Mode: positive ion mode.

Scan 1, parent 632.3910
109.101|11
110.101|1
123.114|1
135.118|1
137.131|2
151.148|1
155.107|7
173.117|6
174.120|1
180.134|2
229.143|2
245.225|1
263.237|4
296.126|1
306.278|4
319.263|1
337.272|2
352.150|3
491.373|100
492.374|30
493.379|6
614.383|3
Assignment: Ion formula C32H59NO9P+; adduct and structure open. Estimated probability 0.97. RT = 7.7 min.
Peaks: 491.373 C30H51O5+; 263.237 C18H31O+; 173.117 C9H17O3+; 155.107 C9H15O2+; 109.101 C8H13+

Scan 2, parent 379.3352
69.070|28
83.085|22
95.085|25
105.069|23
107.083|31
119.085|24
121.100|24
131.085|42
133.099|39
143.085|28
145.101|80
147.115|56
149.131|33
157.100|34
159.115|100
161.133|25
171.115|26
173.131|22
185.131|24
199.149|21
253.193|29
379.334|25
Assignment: Ion formula C28H43+; adduct and structure open. Likely class: Steroids and steroid derivatives. Estimated probability 0.92. RT = 8.5 min.
Peaks: 379.334 precursor; 253.193 C19H25+; 199.149 C15H19+; 185.131 C14H17+; 173.131 C13H17+; 171.115 C13H15+; 161.133 C12H17+; 159.115 C12H15+; 157.100 C12H13+; 149.131 C11H17+; 147.115 C11H15+; 145.101 C11H13+; 143.085 C11H11+; 131.085 C10H11+; 121.100 C9H13+; 119.085 C9H11+; 107.083 C8H11+; 105.069 C8H9+; 95.085 C7H11+; 83.085 C6H11+; 69.070 C5H9+

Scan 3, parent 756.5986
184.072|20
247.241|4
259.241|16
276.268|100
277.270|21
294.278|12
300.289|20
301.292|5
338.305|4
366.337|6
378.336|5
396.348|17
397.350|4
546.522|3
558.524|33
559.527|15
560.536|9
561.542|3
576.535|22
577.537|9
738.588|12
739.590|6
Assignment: Likely formula C43H81NO9 ([M+H]+, ion C43H82NO9+). Estimated probability 0.99. RT = 10.7 min.
Peaks: 738.588 C43H80NO8+ loss of H2O; 576.535 C37H70NO3+; 560.536 C37H70NO2+; 558.524 C37H68NO2+; 396.348 C24H46NO3+; 378.336 C24H44NO2+; 366.337 C23H44NO2+; 338.305 C21H40NO2+; 300.289 C18H38NO2+; 294.278 C19H36NO+; 276.268 C19H34N+; 259.241 C19H31+; 247.241 C18H31+

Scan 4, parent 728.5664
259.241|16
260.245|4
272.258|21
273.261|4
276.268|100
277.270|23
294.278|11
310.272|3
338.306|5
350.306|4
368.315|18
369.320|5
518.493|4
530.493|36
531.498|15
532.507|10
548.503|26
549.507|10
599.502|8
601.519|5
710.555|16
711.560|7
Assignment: [M+H]+ of HexCer 35:2;O3, C41H77NO9. Estimated probability 0.95. RT = 10.1 min.
Peaks: 710.555 C41H76NO8+ loss of H2O; 601.519 C39H69O4+; 599.502 C39H67O4+; 548.503 C35H66NO3+; 532.507 C35H66NO2+; 530.493 C35H64NO2+; 368.315 C22H42NO3+; 350.306 C22H40NO2+; 338.306 C21H40NO2+; 294.278 C19H36NO+; 276.268 C19H34N+; 272.258 C16H34NO2+; 259.241 C19H31+

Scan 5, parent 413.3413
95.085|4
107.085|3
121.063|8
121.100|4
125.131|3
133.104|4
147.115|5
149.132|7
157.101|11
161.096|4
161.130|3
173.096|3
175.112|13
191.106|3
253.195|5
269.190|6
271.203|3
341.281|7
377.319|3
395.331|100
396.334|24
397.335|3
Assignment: Ion formula C28H45O2+; adduct and structure open. Estimated probability 1.00. RT = 9.0 min.
Peaks: 395.331 C28H43O+ loss of H2O; 341.281 C24H37O+ loss of C4H8O; 269.190 C19H25O+; 253.195 C19H25+; 175.112 C12H15O+; 157.101 C12H13+; 149.132 C11H17+; 147.115 C11H15+; 121.100 C9H13+; 121.063 C8H9O+

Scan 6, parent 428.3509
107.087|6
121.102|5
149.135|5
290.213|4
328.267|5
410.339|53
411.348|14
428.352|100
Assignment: Tentative composition C28H46NO2+. Estimated probability 0.73. RT = 9.2 min.
Ranked candidates for C28H45NO2 [M+H]+: CC1CCC2(C)C(C1)C(=O)CC1C3CCC4C(CN5CC(C)CCC5C4(C)O)C3CC12 (16%); C=C1CCC(=CC=C2CCCC3(C)C(CCN4CCCC(O)(CC)C4)CCC23)CC1O (9%); CCCCCC1CC2C(NC)C3C=CC45C(O)CC6(C)CCCC(O)(C6)C4(C3)CC25C1 (4%); something else (71%)
Peaks: 428.352 precursor; 410.339 C28H44NO+ loss of H2O; 290.213 C18H28NO2+; 121.102 C9H13+

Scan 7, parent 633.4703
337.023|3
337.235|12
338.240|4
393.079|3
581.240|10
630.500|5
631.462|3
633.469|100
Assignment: No confident match or formula. RT = 8.8 min

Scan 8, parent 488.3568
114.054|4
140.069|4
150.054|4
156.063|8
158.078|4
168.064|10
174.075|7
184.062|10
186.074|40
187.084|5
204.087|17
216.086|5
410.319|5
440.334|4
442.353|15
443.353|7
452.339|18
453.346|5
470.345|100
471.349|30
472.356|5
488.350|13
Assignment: Likely formula C26H49NO7 ([M+H]+, ion C26H50NO7+). Estimated probability 0.86. RT = 7.5 min.
Peaks: 488.350 precursor; 470.345 C26H48NO6+ loss of H2O; 452.339 C26H46NO5+ loss of 2 H2O; 442.353 C25H48NO5+ loss of CH2O2; 440.334 C25H46NO5+ loss of CH4O2; 216.086 C9H14NO5+; 204.087 C8H14NO5+; 186.074 C8H12NO4+; 174.075 C7H12NO4+; 168.064 C8H10NO3+; 156.063 C7H10NO3+; 150.054 C8H8NO2+; 140.069 C7H10NO2+; 114.054 C5H8NO2+

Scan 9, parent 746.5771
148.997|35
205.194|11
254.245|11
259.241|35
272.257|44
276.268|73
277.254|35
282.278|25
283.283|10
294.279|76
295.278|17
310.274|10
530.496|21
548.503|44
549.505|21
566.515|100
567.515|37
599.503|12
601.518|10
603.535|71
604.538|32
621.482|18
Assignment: Likely formula C41H79NO10 ([M+H]+, ion C41H80NO10+). Estimated probability 0.95. RT = 9.4 min.
Peaks: 603.535 C39H71O4+; 601.518 C39H69O4+; 599.503 C39H67O4+; 567.515 C39H67O2+; 566.515 C35H68NO4+; 548.503 C35H66NO3+; 310.274 C19H36NO2+; 294.279 C19H36NO+; 282.278 C18H36NO+; 277.254 C19H33O+; 276.268 C19H34N+; 272.257 C16H34NO2+; 259.241 C19H31+; 254.245 C16H32NO+; 205.194 C15H25+

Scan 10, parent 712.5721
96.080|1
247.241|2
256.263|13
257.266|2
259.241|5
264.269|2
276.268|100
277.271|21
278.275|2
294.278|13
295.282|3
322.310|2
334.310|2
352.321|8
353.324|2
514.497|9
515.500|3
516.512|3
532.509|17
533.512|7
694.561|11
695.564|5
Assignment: Likely formula C41H77NO8 ([M+H]+, ion C41H78NO8+). Estimated probability 0.97. RT = 10.4 min.
Peaks: 694.561 C41H76NO7+ loss of H2O; 532.509 C35H66NO2+; 514.497 C35H64NO+; 352.321 C22H42NO2+; 294.278 C19H36NO+; 276.268 C19H34N+; 259.241 C19H31+; 256.263 C16H34NO+

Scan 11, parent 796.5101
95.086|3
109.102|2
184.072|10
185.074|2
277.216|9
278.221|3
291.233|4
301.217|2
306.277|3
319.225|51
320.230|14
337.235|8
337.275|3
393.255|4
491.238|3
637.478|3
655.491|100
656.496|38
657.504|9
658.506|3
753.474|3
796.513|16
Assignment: Ion formula C43H75NO10P+; adduct and structure open. Likely class: Glycerophospholipids. Estimated probability 0.95. RT = 8.9 min.
Peaks: 796.513 precursor; 655.491 C41H67O6+; 337.235 C20H33O4+; 319.225 C20H31O3+; 291.233 C19H31O2+; 277.216 C18H29O2+; 184.072 C5H15NO4P+

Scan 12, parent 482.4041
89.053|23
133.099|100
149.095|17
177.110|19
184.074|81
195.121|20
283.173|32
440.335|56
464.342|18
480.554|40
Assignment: Unassigned. RT = 8.2 min

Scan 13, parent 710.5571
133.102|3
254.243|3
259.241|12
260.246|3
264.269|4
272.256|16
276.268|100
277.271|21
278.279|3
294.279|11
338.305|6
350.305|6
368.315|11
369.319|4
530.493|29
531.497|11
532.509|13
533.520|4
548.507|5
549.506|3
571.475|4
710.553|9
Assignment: Ion formula C41H76NO8+; adduct and structure open. Estimated probability 0.99. RT = 10.2 min.
Peaks: 710.553 precursor; 548.507 C35H66NO3+; 532.509 C35H66NO2+; 530.493 C35H64NO2+; 368.315 C22H42NO3+; 350.305 C22H40NO2+; 338.305 C21H40NO2+; 294.279 C19H36NO+; 276.268 C19H34N+; 272.256 C16H34NO2+; 264.269 C18H34N+; 259.241 C19H31+

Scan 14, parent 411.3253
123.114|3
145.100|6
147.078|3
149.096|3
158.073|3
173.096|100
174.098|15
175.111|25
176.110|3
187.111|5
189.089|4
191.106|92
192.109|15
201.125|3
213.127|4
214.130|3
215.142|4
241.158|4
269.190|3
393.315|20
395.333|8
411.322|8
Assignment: Ion formula C28H43O2+; adduct and structure open. Estimated probability 1.00. RT = 9.0 min.
Peaks: 411.322 precursor; 393.315 C28H41O+ loss of H2O; 241.158 C17H21O+; 215.142 C15H19O+; 213.127 C15H17O+; 191.106 C12H15O2+; 189.089 C12H13O2+; 187.111 C13H15O+; 175.111 C12H15O+; 173.096 C12H13O+; 145.100 C11H13+

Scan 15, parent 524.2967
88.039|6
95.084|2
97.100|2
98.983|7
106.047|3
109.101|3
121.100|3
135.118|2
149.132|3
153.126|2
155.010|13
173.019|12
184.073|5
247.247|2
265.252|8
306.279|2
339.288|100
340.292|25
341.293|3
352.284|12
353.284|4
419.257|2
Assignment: Level 3: C24H46NO9P | [M+H]+ | LPS 18:1 or isomer. RT = 7.0 min.
Peaks: 352.284 C21H38NO3+; 339.288 C21H39O3+; 265.252 C18H33O+; 173.019 C3H10O6P+; 155.010 C3H8O5P+; 121.100 C9H13+; 109.101 C8H13+; 98.983 H4O4P+; 88.039 C3H6NO2+

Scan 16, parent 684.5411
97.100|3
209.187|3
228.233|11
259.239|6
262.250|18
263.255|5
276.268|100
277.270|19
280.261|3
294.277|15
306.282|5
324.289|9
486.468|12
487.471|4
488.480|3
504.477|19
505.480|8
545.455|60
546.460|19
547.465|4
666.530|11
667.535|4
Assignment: Likely formula C39H73NO8 ([M+H]+, ion C39H74NO8+). Estimated probability 0.96. RT = 9.8 min.
Peaks: 666.530 C39H72NO7+ loss of H2O; 504.477 C33H62NO2+; 486.468 C33H60NO+; 324.289 C20H38NO2+; 294.277 C19H36NO+; 276.268 C19H34N+; 262.250 C18H32N+; 259.239 C19H31+; 228.233 C14H30NO+

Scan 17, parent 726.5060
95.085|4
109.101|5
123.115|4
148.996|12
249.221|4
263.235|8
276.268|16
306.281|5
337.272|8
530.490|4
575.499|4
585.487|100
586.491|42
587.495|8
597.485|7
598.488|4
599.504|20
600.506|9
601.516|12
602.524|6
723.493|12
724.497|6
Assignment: PE 35:4, C40H72NO8P, [M+H]+; phosphatidylethanolamine by its class-specific fragments. Only the total of carbons and double bonds is known. RT = 10.3 min.
Peaks: 601.516 C39H69O4+; 599.504 C39H67O4+; 585.487 C38H65O4+; 575.499 C37H67O4+; 530.490 C35H64NO2+; 337.272 C21H37O3+; 306.281 C20H36NO+; 276.268 C19H34N+; 263.235 C18H31O+; 249.221 C17H29O+; 123.115 C9H15+; 109.101 C8H13+; 95.085 C7H11+

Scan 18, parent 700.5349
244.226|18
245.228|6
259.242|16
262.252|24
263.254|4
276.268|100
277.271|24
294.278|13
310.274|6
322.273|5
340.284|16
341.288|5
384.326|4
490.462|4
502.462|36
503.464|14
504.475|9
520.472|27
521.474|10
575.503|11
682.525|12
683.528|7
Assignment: [M+H]+ of HexCer 33:2;O3, C39H73NO9. Estimated probability 0.93. RT = 9.6 min.
Peaks: 682.525 C39H72NO8+ loss of H2O; 575.503 C37H67O4+; 520.472 C33H62NO3+; 504.475 C33H62NO2+; 502.462 C33H60NO2+; 490.462 C32H60NO2+; 384.326 C26H42NO+; 340.284 C20H38NO3+; 322.273 C20H36NO2+; 310.274 C19H36NO2+; 294.278 C19H36NO+; 276.268 C19H34N+; 262.252 C18H32N+; 259.242 C19H31+; 244.226 C14H30NO2+

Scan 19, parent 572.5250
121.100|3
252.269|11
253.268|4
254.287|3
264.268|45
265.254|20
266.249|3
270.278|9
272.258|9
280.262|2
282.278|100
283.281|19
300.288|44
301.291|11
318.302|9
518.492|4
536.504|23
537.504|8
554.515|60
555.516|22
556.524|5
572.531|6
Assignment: Likely formula C34H69NO5 ([M+H]+, ion C34H70NO5+). Estimated probability 0.99. RT = 10.7 min.
Peaks: 554.515 C34H68NO4+ loss of H2O; 536.504 C34H66NO3+ loss of 2 H2O; 518.492 C34H64NO2+ loss of 3 H2O; 318.302 C18H40NO3+; 300.288 C18H38NO2+; 282.278 C18H36NO+; 272.258 C16H34NO2+; 270.278 C17H36NO+; 265.254 C18H33O+; 264.268 C18H34N+; 252.269 C17H34N+

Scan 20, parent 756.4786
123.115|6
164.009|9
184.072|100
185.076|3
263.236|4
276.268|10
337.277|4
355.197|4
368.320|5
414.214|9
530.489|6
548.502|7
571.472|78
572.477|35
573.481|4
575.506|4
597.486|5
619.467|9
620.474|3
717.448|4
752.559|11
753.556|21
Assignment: Level 3: PS 34:4 | C40H70NO10P | [M+H]+. RT = 10.1 min.
Peaks: 619.467 C34H68O7P+; 597.486 C39H65O4+; 571.472 C37H63O4+; 548.502 C35H66NO3+; 530.489 C35H64NO2+; 276.268 C19H34N+; 164.009 C4H7NO4P+; 123.115 C9H15+

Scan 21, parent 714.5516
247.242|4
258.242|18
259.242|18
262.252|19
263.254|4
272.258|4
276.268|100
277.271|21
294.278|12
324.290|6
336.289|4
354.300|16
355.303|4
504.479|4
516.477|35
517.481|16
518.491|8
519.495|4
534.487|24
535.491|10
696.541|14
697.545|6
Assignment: Likely formula C40H75NO9 ([M+H]+, ion C40H76NO9+). Estimated probability 0.98. RT = 9.9 min.
Peaks: 696.541 C40H74NO8+ loss of H2O; 534.487 C34H64NO3+; 518.491 C34H64NO2+; 516.477 C34H62NO2+; 504.479 C33H62NO2+; 354.300 C21H40NO3+; 336.289 C21H38NO2+; 324.290 C20H38NO2+; 294.278 C19H36NO+; 276.268 C19H34N+; 262.252 C18H32N+; 259.242 C19H31+; 258.242 C15H32NO2+

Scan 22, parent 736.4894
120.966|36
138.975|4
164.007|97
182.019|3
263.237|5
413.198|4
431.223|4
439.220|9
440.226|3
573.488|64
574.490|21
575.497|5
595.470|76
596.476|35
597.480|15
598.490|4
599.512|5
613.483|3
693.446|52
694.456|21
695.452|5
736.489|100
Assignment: Likely formula C39H72NO8P ([M+Na]+, ion C39H72NNaO8P+). Estimated probability 0.97. RT = 10.6 min.
Peaks: 736.489 precursor; 693.446 C37H67NaO8P+ loss of C2H5N; 599.512 C36H72O4P+; 263.237 C18H31O+; 164.007 C2H8NNaO4P+

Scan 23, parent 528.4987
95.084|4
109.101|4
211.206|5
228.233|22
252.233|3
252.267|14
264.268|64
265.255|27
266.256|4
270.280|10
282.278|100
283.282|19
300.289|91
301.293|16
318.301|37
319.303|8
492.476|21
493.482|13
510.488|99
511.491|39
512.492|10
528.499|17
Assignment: Ion formula C32H66NO4+; adduct and structure open. Estimated probability 1.00. RT = 10.4 min.
Peaks: 528.499 precursor; 510.488 C32H64NO3+ loss of H2O; 492.476 C32H62NO2+ loss of 2 H2O; 318.301 C18H40NO3+; 300.289 C18H38NO2+; 282.278 C18H36NO+; 270.280 C17H36NO+; 264.268 C18H34N+; 252.267 C17H34N+; 228.233 C14H30NO+; 211.206 C14H27O+; 109.101 C8H13+

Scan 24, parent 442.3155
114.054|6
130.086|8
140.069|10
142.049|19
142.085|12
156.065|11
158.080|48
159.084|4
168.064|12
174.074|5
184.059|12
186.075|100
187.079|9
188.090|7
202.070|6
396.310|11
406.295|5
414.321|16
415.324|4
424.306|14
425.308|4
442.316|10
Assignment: Tentative composition C24H44NO6+. Estimated probability 0.78. RT = 7.4 min.
Peaks: 442.316 precursor; 424.306 C24H42NO5+ loss of H2O; 414.321 C23H44NO5+ loss of CO; 406.295 C24H40NO4+ loss of 2 H2O; 396.310 C23H42NO4+ loss of CH2O2; 202.070 C8H12NO5+; 188.090 C8H14NO4+; 186.075 C8H12NO4+; 184.059 C8H10NO4+; 174.074 C7H12NO4+; 168.064 C8H10NO3+; 158.080 C7H12NO3+; 156.065 C7H10NO3+; 142.085 C7H12NO2+; 142.049 C6H8NO3+; 140.069 C7H10NO2+; 130.086 C6H12NO2+; 114.054 C5H8NO2+

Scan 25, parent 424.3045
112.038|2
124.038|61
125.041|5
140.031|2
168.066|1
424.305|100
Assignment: Ion formula C24H42NO5+; adduct and structure open. Estimated probability 0.91. RT = 6.9 min.
Peaks: 424.305 precursor; 124.038 C6H6NO2+

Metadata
Source given for the study: food metagenome
Acquired on: maXis
Method: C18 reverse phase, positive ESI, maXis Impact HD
Material: food
Extract: ethanol-water
Project: GFOP - Food - Plate1-26;28
Repository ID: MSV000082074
